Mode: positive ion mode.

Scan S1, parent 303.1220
strong (>30%): 207.0643 [C11H11O4+ (loss of C6H8O)]
medium (5-30%): 159.0431 [C10H7O2+ (loss of C7H12O3)] 275.1275 [C16H19O4+ (loss of CO)] 303.1216 [C17H19O5+ precursor] 177.0537 [C10H9O3+ (loss of C7H10O2)] 208.0672 195.0643 [C10H11O4+ (loss of C7H8O)]
Ion formula C17H19O5+; adduct and structure open. Class: Isocoumarans. Elutes at 3.5 min.

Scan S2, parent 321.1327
strong (>30%): 207.0642 [C11H11O4+ (*Cc1c(O)c2c(c(C)c1OC)COC2=O)]
medium (5-30%): 159.0431 [C10H7O2+ (loss of C7H14O4)] 303.1215 [C17H19O5+ (loss of H2O)] 321.1324 [C17H21O6+ precursor] 275.1272 [C16H19O4+ (loss of CH2O2)] 177.0538 [C10H9O3+ (loss of C7H12O3)] 208.0683
weak (<5%): 304.1244 195.0640 [C10H11O4+ (*c1c(O)c2c(c(C)c1OC)COC2=O)]
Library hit: mycophenolic acid; C17H20O6; [M+H]+; COc1c(C)c2c(c(O)c1CC=C(C)CCC(=O)O)C(=O)OC2. Class: Organoheterocyclic compounds > Isocoumarans. Elutes at 4.5 min.

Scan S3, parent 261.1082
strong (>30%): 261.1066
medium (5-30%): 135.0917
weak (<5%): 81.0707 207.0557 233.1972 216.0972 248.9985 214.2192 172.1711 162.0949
Unassigned. Elutes at 4.2 min.

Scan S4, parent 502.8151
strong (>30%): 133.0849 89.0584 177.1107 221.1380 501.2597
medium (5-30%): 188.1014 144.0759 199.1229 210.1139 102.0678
No annotation. Elutes at 3.6 min.

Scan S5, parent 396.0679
strong (>30%): 396.0661 [C16H18N3O5S2+ precursor] 316.1093 [C16H18N3O2S+ (loss of SO3)] 182.0615 [C9H12NOS+]
medium (5-30%): 150.0903 [C9H12NO+] 151.0985 120.0803 [C8H10N+] 317.1101 183.0646
weak (<5%): 184.0568 283.1332
Ion C16H18N3O5S2+, likely [M+H]+ of C16H17N3O5S2; structure open. Elutes at 2.8 min.
Structure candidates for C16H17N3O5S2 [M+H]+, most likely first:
- COc1c(C)cnc(CSc2nc3ccc(OS(=O)(=O)O)cc3[nH]2)c1C (in silico) (0.22)
- something else (0.78)

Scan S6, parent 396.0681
strong (>30%): 396.0672 [C16H18N3O5S2+ precursor] 182.0636 [C9H12NOS+] 316.1105 [C16H18N3O2S+ (loss of SO3)] 150.0897 [C9H12NO+]
medium (5-30%): 135.0533 [C7H7N2O+] 151.0965 283.1289 120.0789 [C8H10N+] 317.1123 136.0753 [C8H10NO+]
Ion C16H18N3O5S2+, likely [M+H]+ of C16H17N3O5S2; structure open. Elutes at 2.8 min.
Structure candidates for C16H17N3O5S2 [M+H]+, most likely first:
- COc1c(C)cnc(CSc2nc3ccc(OS(=O)(=O)O)cc3[nH]2)c1C (in silico) (0.22)
- something else (0.78)

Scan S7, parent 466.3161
strong (>30%): 412.2842 [C26H38NO3+ (loss of 3 H2O)] 430.2949 [C26H40NO4+ (loss of 2 H2O)]
medium (5-30%): 337.2521 [C24H33O+ (loss of C2H11NO5)] 413.2877 431.2979 448.3053 [C26H42NO5+ (loss of H2O)] 466.3170 [C26H44NO6+ precursor] 319.2406 [C24H31+ (loss of C2H13NO6)] 338.2549 227.1425 [C16H19O+]
Putatively glycocholic acid (C26H43NO6, [M+H]+): CC(CCC(=O)NCC(=O)O)C1CCC2C3C(O)CC4CC(O)CCC4(C)C3CC(O)C12C. Belongs to Lipids and lipid-like molecules / Steroids and steroid derivatives. Elutes at 4.4 min.

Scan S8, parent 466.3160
strong (>30%): 412.2843 [C26H38NO3+ (loss of 3 H2O)] 430.2948 [C26H40NO4+ (loss of 2 H2O)]
medium (5-30%): 413.2876 337.2515 [C24H33O+ (loss of C2H11NO5)] 448.3053 [C26H42NO5+ (loss of H2O)] 431.2979 466.3160 [C26H44NO6+ precursor] 319.2418 [C24H31+ (loss of C2H13NO6)] 227.1427 [C16H19O+] 338.2556
Putatively glycocholic acid (C26H43NO6, [M+H]+): CC(CCC(=O)NCC(=O)O)C1CCC2C3C(O)CC4CC(O)CCC4(C)C3CC(O)C12C. Class: Lipids and lipid-like molecules > Steroids and steroid derivatives. Elutes at 4.4 min.

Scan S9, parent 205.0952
strong (>30%): 188.0706 [C11H10NO2+ (loss of NH3)]
medium (5-30%): 146.0588 [C9H8NO+ (loss of C2H5NO)] 205.0947 [C11H13N2O2+ precursor] 118.0675 189.0729 147.0639 132.0810 [C9H10N+ (loss of C2H3NO2)] 115.0596
weak (<5%): 144.9936
C11H12N2O2, seen as [M+H]+. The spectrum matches Tryptophan, NC(Cc1c[nH]c2ccccc12)C(=O)O (MSI level 2). Ambiguous: O=C(O)CNCc1c[nH]c2ccccc12 fits too. (Organoheterocyclic compounds / Indoles and derivatives). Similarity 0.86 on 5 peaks. Elutes at 2.0 min.

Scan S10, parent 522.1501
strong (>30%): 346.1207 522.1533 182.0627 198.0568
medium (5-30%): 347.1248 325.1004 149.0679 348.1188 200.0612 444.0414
Not annotated. Elutes at 2.9 min.

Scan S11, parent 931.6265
strong (>30%): 412.2843 466.3158 430.2946 337.2520 [C24H33O+]
medium (5-30%): 931.6257 [C52H87N2O12+ precursor] 413.2875 448.3049 [C26H42NO5+] 467.3191 431.2986 319.2412 [C24H31+]
Ion formula C52H87N2O12+; adduct and structure open. Class: Steroids and steroid derivatives. Elutes at 4.4 min.

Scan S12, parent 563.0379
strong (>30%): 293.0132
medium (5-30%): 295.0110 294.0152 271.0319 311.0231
Unknown. Elutes at 2.7 min.

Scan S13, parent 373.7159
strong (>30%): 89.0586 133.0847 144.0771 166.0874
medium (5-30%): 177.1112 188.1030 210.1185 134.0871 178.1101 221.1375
Unassigned. Elutes at 3.3 min.

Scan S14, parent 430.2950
strong (>30%): 412.2842 [C26H38NO3+ (loss of H2O)] 430.2945 [C26H40NO4+ precursor] 337.2499 [C24H33O+ (loss of C2H7NO3)]
medium (5-30%): 413.2885 319.2398 [C24H31+ (loss of C2H9NO4)] 158.0807 [C7H12NO3+] 227.1445 209.1315 [C16H17+] 199.1466 [C15H19+] 213.1615 [C16H21+]
Ion formula C26H40NO4+; adduct and structure open. Class: Steroids and steroid derivatives. Elutes at 4.4 min.

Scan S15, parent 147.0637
strong (>30%): 129.0531 [C6H9O3+ (loss of H2O)] 101.0594 [C5H9O2+ (loss of CH2O2)] 111.0442 [C6H7O2+ (loss of 2 H2O)]
medium (5-30%): 147.0644 [C6H11O4+ precursor] 83.0491 [C5H7O+ (loss of CH2O2 + H2O)]
weak (<5%): 100.0735
Ion formula C6H11O4+; adduct and structure open. Class: Fatty Acyls. Elutes at 1.6 min.

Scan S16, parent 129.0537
strong (>30%): 101.0593 [C5H9O2+ (loss of CO)] 83.0486 [C5H7O+ (loss of CH2O2)] 111.0425 [C6H7O2+ (loss of H2O)]
medium (5-30%): 129.0511 102.0648
Ion formula C6H9O3+; adduct and structure open. Elutes at 1.6 min.

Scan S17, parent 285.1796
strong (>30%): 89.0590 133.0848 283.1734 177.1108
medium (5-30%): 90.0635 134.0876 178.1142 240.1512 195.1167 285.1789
Unassigned. Elutes at 2.4 min.

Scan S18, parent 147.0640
strong (>30%): 101.0580 [C5H9O2+ (loss of CH2O2)] 129.0537 [C6H9O3+ (loss of H2O)] 111.0434 [C6H7O2+ (loss of 2 H2O)]
medium (5-30%): 147.0624 83.0506 112.0458 130.0537
weak (<5%): 129.0290 113.0484
Ion C6H11O4+, likely [M+H]+ of C6H10O4; structure open. Class: Fatty Acyls. Elutes at 1.7 min.

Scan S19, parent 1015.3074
strong (>30%): 519.1480 343.1147
medium (5-30%): 520.1499 344.1187 321.1328 [C17H21O6+] 303.1227 [C17H19O5+] 207.0641 [C11H11O4+] 377.0902 322.1363
weak (<5%): 521.1503
Ion formula C46H56NaO24+; adduct and structure open. Class: Organooxygen compounds. Elutes at 3.5 min.

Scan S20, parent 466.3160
strong (>30%): 412.2839 [C26H38NO3+ (loss of 3 H2O)] 430.2941 [C26H40NO4+ (loss of 2 H2O)]
medium (5-30%): 413.2875 337.2516 [C24H33O+ (loss of C2H11NO5)] 448.3053 [C26H42NO5+ (loss of H2O)] 431.2983 466.3166 [C26H44NO6+ precursor] 319.2404 [C24H31+ (loss of C2H13NO6)] 338.2547 227.1419 [C16H19O+]
[M+H]+ of glycocholic acid (C26H43NO6); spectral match. CC(CCC(=O)NCC(=O)O)C1CCC2C3C(O)CC4CC(O)CCC4(C)C3CC(O)C12C. Class: Steroids and steroid derivatives. Elutes at 4.4 min.

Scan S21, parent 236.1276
strong (>30%): 190.1224 [C12H16NO+ (loss of CH2O2)] 236.1250 [C13H18NO3+ precursor]
medium (5-30%): 191.1269 119.0713 131.0840 [C10H11+ (loss of C3H7NO3)] 103.0382 [C4H7O3+ (loss of C9H11N)] 178.0296 199.0499 88.0743 [C4H10NO+ (loss of C9H8O2)] 211.0481
Ion C13H18NO3+, likely [M+H]+ of C13H17NO3; structure open. Elutes at 2.0 min.
Structure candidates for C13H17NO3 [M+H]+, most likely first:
- CC(=O)C(C)NC(Cc1ccccc1)C(=O)O (in silico) (0.11)
- something else (0.89)

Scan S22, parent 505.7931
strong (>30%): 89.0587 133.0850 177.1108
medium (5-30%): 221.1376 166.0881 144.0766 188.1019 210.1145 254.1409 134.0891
Unknown. Elutes at 3.6 min.

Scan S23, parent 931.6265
strong (>30%): 412.2840 466.3154 [C26H44NO6+] 430.2943 [C26H40NO4+] 931.6272 [C52H87N2O12+ precursor]
medium (5-30%): 337.2522 [C24H33O+] 413.2879 448.3046 [C26H42NO5+] 467.3189 431.2979 319.2411 [C24H31+]
Ion formula C52H87N2O12+; adduct and structure open. Class: Steroids and steroid derivatives. Elutes at 4.4 min.

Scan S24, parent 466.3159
strong (>30%): 412.2842 [C26H38NO3+ (loss of 3 H2O)] 430.2944 [C26H40NO4+ (loss of 2 H2O)]
medium (5-30%): 337.2521 [C24H33O+ (loss of C2H11NO5)] 413.2877 431.2969 448.3053 [C26H42NO5+ (loss of H2O)] 466.3166 [C26H44NO6+ precursor] 319.2406 [C24H31+ (loss of C2H13NO6)] 338.2547 199.1466 [C15H19+]
Level 2: glycocholic acid | C26H43NO6 | [M+H]+ | CC(CCC(=O)NCC(=O)O)C1CCC2C3C(O)CC4CC(O)CCC4(C)C3CC(O)C12C. Class: Steroids and steroid derivatives. Elutes at 4.3 min.

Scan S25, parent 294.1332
strong (>30%): 294.1321 [C15H20NO5+ precursor] 248.1268 [C14H18NO3+ (loss of CH2O2)] 230.1139
medium (5-30%): 212.1032 170.0991 120.0815 231.1186 131.0650 169.0880 197.1379
Ion formula C15H20NO5+; adduct and structure open. Elutes at 2.3 min.

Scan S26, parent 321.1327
strong (>30%): 207.0641 [C11H11O4+ (*Cc1c(O)c2c(c(C)c1OC)COC2=O)] 303.1214 [C17H19O5+ (loss of H2O)]
medium (5-30%): 321.1328 [C17H21O6+ precursor] 275.1264 [C16H19O4+ (loss of CH2O2)] 159.0431 [C10H7O2+ (loss of C7H14O4)] 208.0676 177.0534 [C10H9O3+ (loss of C7H12O3)] 304.1253
weak (<5%): 195.0646 [C10H11O4+ (*c1c(O)c2c(c(C)c1OC)COC2=O)] 285.1126 [C17H17O4+ (loss of 2 H2O)]
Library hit: mycophenolic acid; C17H20O6; [M+H]+; COc1c(C)c2c(c(O)c1CC=C(C)CCC(=O)O)C(=O)OC2. Belongs to Isocoumarans. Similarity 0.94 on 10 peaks. Elutes at 3.5 min.

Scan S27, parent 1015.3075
strong (>30%): 519.1468 343.1136
medium (5-30%): 520.1511 321.1336 [C17H21O6+] 344.1173 303.1237 207.0651 [C11H11O4+] 521.1536
weak (<5%): 322.1346
Ion formula C46H56NaO24+; adduct and structure open. Class: Organooxygen compounds. Elutes at 3.5 min.

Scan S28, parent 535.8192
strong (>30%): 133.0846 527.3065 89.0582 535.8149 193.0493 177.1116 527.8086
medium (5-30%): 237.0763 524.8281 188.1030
Unknown. Elutes at 3.6 min.

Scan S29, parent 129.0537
strong (>30%): 101.0588 [C5H9O2+ (loss of CO)] 83.0481 [C5H7O+ (loss of CH2O2)] 111.0427 [C6H7O2+ (loss of H2O)]
medium (5-30%): 129.0523 [C6H9O3+ precursor] 84.0522
weak (<5%): 102.0624 82.9307
Ion formula C6H9O3+; adduct and structure open. Elutes at 1.6 min.

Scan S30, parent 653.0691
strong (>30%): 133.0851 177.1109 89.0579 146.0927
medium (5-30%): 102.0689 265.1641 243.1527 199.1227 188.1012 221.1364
Not annotated. Elutes at 4.1 min.

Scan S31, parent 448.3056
strong (>30%): 412.2811 [C26H38NO3+ (loss of 2 H2O)] 430.2919 [C26H40NO4+ (loss of H2O)] 337.2517 [C24H33O+ (loss of C2H9NO4)]
medium (5-30%): 448.3095 413.2874 414.2967 145.0992 [C11H13+] 338.2512 431.3031 171.1142 [C13H15+]
Ion formula C26H42NO5+; adduct and structure open. Class: Steroids and steroid derivatives. Elutes at 4.4 min.

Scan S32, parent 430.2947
strong (>30%): 412.2850 [C26H38NO3+ (loss of H2O)] 430.2937 [C26H40NO4+ precursor] 337.2520 [C24H33O+ (loss of C2H7NO3)]
medium (5-30%): 413.2877 209.1317 [C16H17+] 319.2413 [C24H31+ (loss of C2H9NO4)] 235.1313 [C14H19O3+ (loss of C12H21NO)] 158.0797 [C7H12NO3+] 295.1557 199.1479 [C15H19+]
Ion formula C26H40NO4+; adduct and structure open. Class: Steroids and steroid derivatives. Elutes at 4.4 min.

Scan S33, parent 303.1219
strong (>30%): 207.0642 [C11H11O4+ (loss of C6H8O)]
medium (5-30%): 159.0430 [C10H7O2+ (loss of C7H12O3)] 303.1226 [C17H19O5+ precursor] 275.1269 [C16H19O4+ (loss of CO)] 208.0672 177.0534 [C10H9O3+ (loss of C7H10O2)]
weak (<5%): 195.0643 [C10H11O4+ (loss of C7H8O)]
[M+H-H2O]+ of C17H20O6: mycophenolic acid, COc1c(C)c2c(c(O)c1CC=C(C)CCC(=O)O)C(=O)OC2, or an isomer much like it. Class: Isocoumarans. Elutes at 3.5 min.
Structure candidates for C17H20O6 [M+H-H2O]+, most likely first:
- mycophenolic acid, COc1c(C)c2c(c(O)c1CC=C(C)CCC(=O)O)C(=O)OC2 (0.43)
- COc1c(C)c2c(c(O)c1CC=C(C)CCC(=O)O)CC(=O)O2 (0.03)
- something else (0.54)

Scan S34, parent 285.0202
strong (>30%): 156.0103 [C6H6NO2S+ (loss of C4H4ClN3)] 285.0181 [C10H10ClN4O2S+ precursor]
medium (5-30%): 92.0476 [C6H6N+ (loss of C4H4ClN3O2S)] 108.0428 [C6H6NO+ (loss of C4H4ClN3OS)] 157.0145
weak (<5%): 130.0193 109.0447
Formula C10H9ClN4O2S, ion [M+H]+. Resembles Sulfachloropyridazine (Nc1ccc(S(=O)(=O)Nc2ccc(Cl)nn2)cc1) but not peak for peak; possibly an isomer. The isomer Sulfaclozine (Nc1ccc(S(=O)(=O)Nc2cncc(Cl)n2)cc1) fits about as well. Compound class: Benzenoids / Benzene and substituted derivatives. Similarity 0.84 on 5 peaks. Elutes at 3.0 min.

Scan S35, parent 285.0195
strong (>30%): 156.0104 [C6H6NO2S+ (*S(=O)(=O)c1ccc(N)cc1)] 285.0192 [C10H10ClN4O2S+ precursor]
medium (5-30%): 108.0426 92.0485 [C6H6N+ (*c1ccc(N)cc1)] 157.0125 158.0065 130.0154 [C4H5ClN3+ (*Nc1ccc(Cl)nn1)]
[M+H]+ of C10H9ClN4O2S: Sulfachloropyridazine, Nc1ccc(S(=O)(=O)Nc2ccc(Cl)nn2)cc1. Class: Benzene and substituted derivatives. Elutes at 3.0 min.
Structure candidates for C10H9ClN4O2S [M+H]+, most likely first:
- Sulfachloropyridazine, Nc1ccc(S(=O)(=O)Nc2ccc(Cl)nn2)cc1 (0.91)
- Sulfaclozine, Nc1ccc(S(=O)(=O)Nc2cncc(Cl)n2)cc1 (0.04)
- something else (0.05)

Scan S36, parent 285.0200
strong (>30%): 156.0102 [C6H6NO2S+ (*S(=O)(=O)c1ccc(N)cc1)] 285.0205 [C10H10ClN4O2S+ precursor]
medium (5-30%): 92.0493 [C6H6N+ (*c1ccc(N)cc1)] 108.0439 [C6H6NO+ (loss of C4H4ClN3OS)] 157.0116 130.0152 [C4H5ClN3+ (*Nc1ccc(Cl)nn1)]
[M+H]+ of C10H9ClN4O2S: Sulfachloropyridazine, Nc1ccc(S(=O)(=O)Nc2ccc(Cl)nn2)cc1. Class: Benzene and substituted derivatives. Elutes at 2.9 min.
Structure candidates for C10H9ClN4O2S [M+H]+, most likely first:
- Sulfachloropyridazine, Nc1ccc(S(=O)(=O)Nc2ccc(Cl)nn2)cc1 (0.91)
- Sulfaclozine, Nc1ccc(S(=O)(=O)Nc2cncc(Cl)n2)cc1 (0.04)
- something else (0.05)

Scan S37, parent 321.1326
strong (>30%): 207.0639 [C11H11O4+ (*Cc1c(O)c2c(c(C)c1OC)COC2=O)] 303.1217 [C17H19O5+ (loss of H2O)]
medium (5-30%): 321.1323 [C17H21O6+ precursor] 159.0430 [C10H7O2+ (loss of C7H14O4)] 275.1266 [C16H19O4+ (loss of CH2O2)] 208.0670 177.0537 [C10H9O3+ (loss of C7H12O3)] 304.1250
weak (<5%): 195.0636 [C10H11O4+ (*c1c(O)c2c(c(C)c1OC)COC2=O)]
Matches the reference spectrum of mycophenolic acid. Formula C17H20O6, ion [M+H]+, structure C(Cc1c(O)c2c(c(C)c1OC)COC2=O)=C(C)CCC(=O)O. Belongs to Isocoumarans. Elutes at 3.5 min.

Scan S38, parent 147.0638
strong (>30%): 129.0539 [C6H9O3+ (loss of H2O)] 111.0422 [C6H7O2+ (loss of 2 H2O)] 101.0587 [C5H9O2+ (loss of CH2O2)]
medium (5-30%): 147.0643 [C6H11O4+ precursor] 83.0457
weak (<5%): 100.0152 102.0674 87.0431 [C4H7O2+ (loss of C2H4O2)]
Ion formula C6H11O4+; adduct and structure open. Class: Fatty Acyls. Elutes at 1.7 min.

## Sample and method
Organism: Homo sapiens
Acquired on: maXis impact HD
Method: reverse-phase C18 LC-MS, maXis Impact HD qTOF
Extract: 90% ethanol-water
Material: stool (fecal swab)
Project: American Gut Phase 1 - Metabolomics
Tags: human, stool, fecal, metabolome
